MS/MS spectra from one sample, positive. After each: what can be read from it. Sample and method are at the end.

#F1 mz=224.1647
71.0496 11 C4H7O+
97.1014 10 C7H13+
99.0442 10 C5H7O2+
107.0857 22 C8H11+
125.0963 49
134.0966 100 C9H12N+ (loss of C4H10O2)
143.1070 68 C8H15O2+ (loss of C5H7N)
146.0966 9 C10H12N+ (loss of C3H10O2)
188.1436 17 C13H18N+ (loss of 2 H2O)
206.1544 30 C13H20NO+ (loss of H2O)
Interpretation: The ion is C13H22NO2+. Estimated probability 1.00. tR 3.7 min.

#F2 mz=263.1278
99.0443 41 C5H7O2+
135.0808 12 C9H11O+
147.0808 13 C10H11O+
148.0885 46 C10H12O+•
149.0600 100 C9H9O2+
203.1069 27 C13H15O2+ (loss of C2H4O2)
217.1235 12 C14H17O2+ (loss of CH2O2)
221.1177 29 C13H17O3+ (loss of C2H2O)
245.1170 27 C15H17O3+ (loss of H2O)
263.1279 62 precursor
Interpretation: The ion is C15H19O4+. Estimated probability 1.00. tR 3.7 min.

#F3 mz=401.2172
55.0548 27 C4H7+
83.0858 100 C6H11+
97.1013 62 C7H13+
111.0806 45 C7H11O+
125.0963 72
175.0968 51 C8H15O4+
189.1124 44 C9H17O4+
213.1124 27 C11H17O4+
227.1282 30 C12H19O4+
401.2174 43 precursor
Interpretation: Tentative composition C20H33O8+. Estimated probability 0.70. tR 3.7 min.

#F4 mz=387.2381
55.0548 30 C4H7+
79.0545 20 C6H7+
81.0702 14 C6H9+
83.0858 30 C6H11+
97.1014 88 C7H13+
107.0857 29 C8H11+
125.0963 100
171.1019 12 C9H15O3+
189.1124 62 C9H17O4+
387.2383 35 precursor
Interpretation: The ion is C20H35O7+. Estimated probability 1.00. tR 3.8 min.

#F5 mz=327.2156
93.0700 74 C7H9+
95.0857 65 C7H11+
99.0806 64 C6H11O+
107.0857 72 C8H11+
125.0963 70
135.0806 62 C9H11O+
151.1120 69 C10H15O+
153.0913 67 C9H13O2+
157.1226 58
291.1951 100 C18H27O3+ (loss of 2 H2O)
Interpretation: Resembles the [M+H-H2O]+ spectrum of FA 18:2;O3 (m/z 311.2217); the precursor differs by +O. (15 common, 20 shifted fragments) That gives C18H31O5+. Treat the relationship as a lead only. tR 3.8 min.

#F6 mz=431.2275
81.0702 13 C6H9+
95.0857 13 C7H11+
97.1014 21 C7H13+
123.0806 44
125.0963 35
187.0970 13 C9H15O4+
189.1124 30 C9H17O4+
227.1283 100 C12H19O4+
245.1386 18 C12H21O5+
413.2178 26 C21H33O8+ (loss of H2O)
Interpretation: The ion is C21H35O9+. Estimated probability 0.96. tR 3.8 min.

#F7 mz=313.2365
67.0547 63 C5H7+
81.0702 91 C6H9+
83.0858 63 C6H11+
93.0701 72 C7H9+
95.0857 81 C7H11+
107.0857 84 C8H11+
109.1014 88 C8H13+
121.1013 61
125.0963 100
277.2159 82 C18H29O2+ (loss of 2 H2O)
Interpretation: The ion is C18H33O4+. Estimated probability 1.00. tR 3.8 min.

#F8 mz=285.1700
81.0338 71 C5H5O+
81.0702 24 C6H9+
83.0858 42 C6H11+
95.0493 29 C6H7O+
147.1170 23 C11H15+
156.0116 24
175.1120 26 C12H15O+
193.1226 100 C12H17O2+ (loss of C3H8O3)
211.1329 39 C12H19O3+ (loss of C3H6O2)
285.1683 39 precursor
Interpretation: The ion is C15H25O5+. Estimated probability 1.00. tR 3.8 min.

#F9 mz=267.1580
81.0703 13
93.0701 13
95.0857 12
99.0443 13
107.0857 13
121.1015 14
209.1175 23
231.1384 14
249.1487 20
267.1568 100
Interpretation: No annotation. tR 3.8 min.

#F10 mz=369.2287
55.0548 16 C4H7+
67.0547 15 C5H7+
83.0858 15 C6H11+
97.1014 60 C7H13+
107.0857 21 C8H11+
125.0963 89
153.0912 30 C9H13O2+
171.1020 13 C9H15O3+
189.1124 71 C9H17O4+
369.2284 100 precursor
Interpretation: The ion is C20H33O6+. Estimated probability 0.98. tR 3.8 min.

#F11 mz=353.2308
95.0856 4 C7H11+
99.0441 5 C5H7O2+
107.0856 4 C8H11+
119.0858 4 C9H11+
123.0807 6
137.0961 4 C9H13O+
165.0913 5 C10H13O2+
183.1019 6 C10H15O3+
209.1176 16 C12H17O3+
353.2308 100 precursor
Interpretation: The ion is C20H33O5+. Another ion of the same compound would help confirm this. Estimated probability 0.94. tR 3.8 min.

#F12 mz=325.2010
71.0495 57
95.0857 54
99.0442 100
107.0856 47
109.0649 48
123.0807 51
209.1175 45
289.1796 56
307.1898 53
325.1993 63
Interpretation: No confident match or formula. tR 3.8 min.

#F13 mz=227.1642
71.0496 83 C4H7O+
99.0442 99 C5H7O2+
107.0857 42 C8H11+
109.1014 78 C8H13+
123.0806 100
125.0963 38
133.1013 46 C10H13+ (loss of C3H10O3)
151.1120 67 C10H15O+ (loss of C3H8O2)
191.1432 43 C13H19O+ (loss of 2 H2O)
209.1540 93 C13H21O2+ (loss of H2O)
Interpretation: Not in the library, but it fragments like Walleminone (C=C1CC(O)C(O)C(C)C(=O)CC2C1CC2(C)C) offset by -26.0157 = -C2H2. (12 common, 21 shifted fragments) Formula C13H22O3, [M+H]+. Treat the relationship as a lead only. tR 3.8 min.

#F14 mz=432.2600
81.0702 68 C6H9+
101.0599 23 C5H9O2+
123.0806 23
125.0963 33
167.1070 38 C10H15O2+
189.1125 31 C9H17O4+
191.1068 41 C12H15O2+
209.1176 100 C12H17O3+
227.1281 34 C12H19O4+
397.2224 69 C21H33O7+ (loss of H2O + NH3)
Interpretation: C21H38NO8+; most likely C21H34O8 as [M+NH4]+. No structure assigned. Estimated probability 0.99. tR 3.9 min.

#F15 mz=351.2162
81.0701 8 C6H9+
95.0858 9 C7H11+
99.0442 12 C5H7O2+
123.0807 8
125.0964 11
135.0806 8 C9H11O+
149.0964 8 C10H13O+
217.1596 8 C15H21O+
333.2063 9 C20H29O4+ (loss of H2O)
351.2153 100 precursor
Interpretation: C20H31O5+; most likely C20H30O5 as [M+H]+. No structure assigned. Estimated probability 0.77. tR 3.9 min.

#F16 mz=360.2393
71.0496 41 C4H7O+
81.0702 49 C6H9+
95.0858 56 C7H11+
97.1013 49 C7H13+
99.0442 100 C5H7O2+
107.0857 58 C8H11+
123.0806 46
125.0963 87
289.1800 41 C18H25O3+ (loss of H9NO3)
307.1898 57 C18H27O4+ (loss of 2 H2O + NH3)
Interpretation: C18H34NO6+; most likely C18H30O6 as [M+NH4]+. No structure assigned. Estimated probability 0.97. tR 3.9 min.

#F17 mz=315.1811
81.0702 43 C6H9+
95.0858 22 C7H11+
97.1014 29 C7H13+
109.0650 32 C7H9O+
125.0962 45
127.0755 58 C7H11O2+
137.0599 100 C8H9O2+
155.0703 32 C8H11O3+
173.0812 66 C8H13O4+
189.1124 18 C9H17O4+
Interpretation: The ion is C16H27O6+. Estimated probability 0.93. tR 3.9 min.

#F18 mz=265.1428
99.0442 53 C5H7O2+
109.0650 5 C7H9O+
119.0857 8 C9H11+
147.0807 14 C10H11O+
161.0964 21 C11H13O+
189.0913 18 C12H13O2+ (loss of C3H8O2)
205.1227 8 C13H17O2+ (loss of C2H4O2)
207.1020 100 C12H15O3+ (loss of C3H6O)
247.1331 13 C15H19O3+ (loss of H2O)
265.1429 19 precursor
Interpretation: The ion is C15H21O4+. Estimated probability 1.00. tR 3.9 min.

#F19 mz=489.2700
97.1014 32 C7H13+
107.0858 18 C8H11+
121.1014 25
125.0963 48
163.1120 29 C11H15O+
189.1124 45 C9H17O4+
227.1282 100 C12H19O4+
245.1386 100 C12H21O5+
301.1645 18 C15H25O6+
471.2604 22 C24H39O9+ (loss of H2O)
Interpretation: The ion is C24H41O10+. Estimated probability 0.98. tR 3.9 min.

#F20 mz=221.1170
105.0701 35 C8H9+
109.0286 100 C6H5O2+
119.0856 50 C9H11+
123.0442 34 C7H7O2+ (loss of C6H10O)
147.1172 42 C11H15+ (loss of C2H2O3)
151.0393 23 C8H7O3+ (loss of C5H10)
157.1016 40 C12H13+ (loss of CH2O2 + H2O)
175.1120 27 C12H15O+ (loss of CH2O2)
193.1225 35 C12H17O2+ (loss of CO)
221.1169 42 precursor
Interpretation: The ion is C13H17O3+. Estimated probability 1.00. tR 3.9 min.

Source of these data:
Source: Homo sapiens
Mass spectrometer: Q Exactive
Sample: method: C18 positive ESI, Q Exactive; extract: ethanol-water (9:1); clinical group: healthy; material: vagina
Dataset: Amerindians UrbanizationGradient
Tags: feces, urine, skin, urban
